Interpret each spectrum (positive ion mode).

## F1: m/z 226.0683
122.0602:100[C7H8NO+] 150.0549:97[C8H8NO2+] 168.0653:85[C8H10NO3+] 126.0551:73[C6H8NO2+] 210.0759:49 129.1023:38 171.9897:36 140.0705:34[C7H10NO2+] 186.0340:34 86.0969:28[C5H12N+] 94.0656:26[C6H8N+] 186.0764:25[C8H12NO4+] 192.0653:24 110.0602:23[C6H8NO+] 182.1539:21 98.0605:21[C5H8NO+] 84.0813:20[C5H10N+] 96.0448:20[C5H6NO+] 95.0498:20[C6H7O+] 164.0703:19 123.0444:19[C7H7O2+] 124.0397:18[C6H6NO2+]
Call: Ion formula C8H13NNaO5+; adduct and structure open. Another ion of the same compound would help confirm this. Estimated probability 0.96. tR 250 s.

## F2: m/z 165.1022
125.0711:100[C6H9N2O+] 121.0844:51 83.0609:44[C4H7N2+] 108.0448:22[C6H6NO+] 84.0450:18[C4H6NO+] 149.1075:15 126.0551:15 107.0607:12[C6H7N2+] 80.0500:12[C5H6N+] 149.0710:11[C8H9N2O+] 124.0759:10[C7H10NO+] 149.0597:10 139.0867:9[C7H11N2O+] 107.0859:9[C8H11+] 71.0135:7 93.0704:7[C7H9+] 120.0810:7[C8H10N+] 110.0353:6 97.0764:6[C5H9N2+] 70.0658:5[C4H8N+] 96.0450:5[C5H6NO+] 98.0606:4[C5H8NO+]
Call: Ion formula C9H13N2O+; adduct and structure open. Estimated probability 0.98. tR 255 s.

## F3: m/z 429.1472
244.0790:100[C8H15NNaO6+] 429.1474:95[C16H26N2NaO10+ precursor] 226.0685:44[C8H13NNaO5+] 411.1358:13 225.9805:12[C2H5NNaO10+] 148.0368:11[C6H7NNaO2+] 243.9909:10 404.1310:5 329.1738:5 157.9910:5 286.0889:5 305.0331:4 140.0686:4[C5H11NNaO2+] 404.0728:4 100.0091:4
Call: Ion C16H26N2NaO10+, likely [M+Na]+ of C16H26N2O10; structure open. Likely class: Organooxygen compounds. Estimated probability 0.91. tR 261 s.
Ranked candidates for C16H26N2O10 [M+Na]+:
  CC(=O)NC1C(OC2C(CO)OC3OC(C)=NC3C2O)OC(CO)C(O)C1O (0.25)
  CC(=O)NC1C(OC2C3COC(O3)C(NC(C)=O)C2O)OC(CO)C(O)C1O (0.04)
  not listed (0.71)

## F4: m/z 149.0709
122.0603:100[C7H8NO+] 94.0656:64[C6H8N+] 123.0443:58 81.0341:49[C5H5O+] 95.0496:34[C6H7O+] 108.0447:24[C6H6NO+] 122.0191:22 108.0639:19 80.0501:18[C5H6N+] 79.0548:14[C6H7+] 125.9609:13 94.0293:12[C5H4NO+] 126.9617:12 104.0536:10 133.0314:10 105.0336:8[C7H5O+] 107.0606:7[C6H7N2+] 107.9506:7 99.0037:7 105.0704:7 108.9510:7 89.9404:6
Call: Ion formula C8H9N2O+; adduct and structure open. Estimated probability 0.99. tR 266 s.

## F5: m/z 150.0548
150.0550:100[C8H8NO2+ precursor] 122.0602:33[C7H8NO+] 94.0656:17[C6H8N+] 81.0340:16[C5H5O+] 123.0442:10[C7H7O2+] 95.0496:7[C6H7O+] 108.0447:5[C6H6NO+] 108.0640:4 80.0500:3[C5H6N+] 109.0288:3[C6H5O2+] 79.0548:3[C6H7+] 110.0603:2 133.0306:2 122.0196:2 105.0338:2[C7H5O+] 104.0530:1 107.0605:1 121.0527:1 96.0448:1 72.0450:1 125.9611:1 132.0654:1
Call: Ion formula C8H8NO2+; adduct and structure open. Estimated probability 1.00. Possibly an in-source product of F1. tR 254 s.

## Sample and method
Acquired on: Q Exactive
Run type: medium control
Extract: methanol
Medium: YMS
Title: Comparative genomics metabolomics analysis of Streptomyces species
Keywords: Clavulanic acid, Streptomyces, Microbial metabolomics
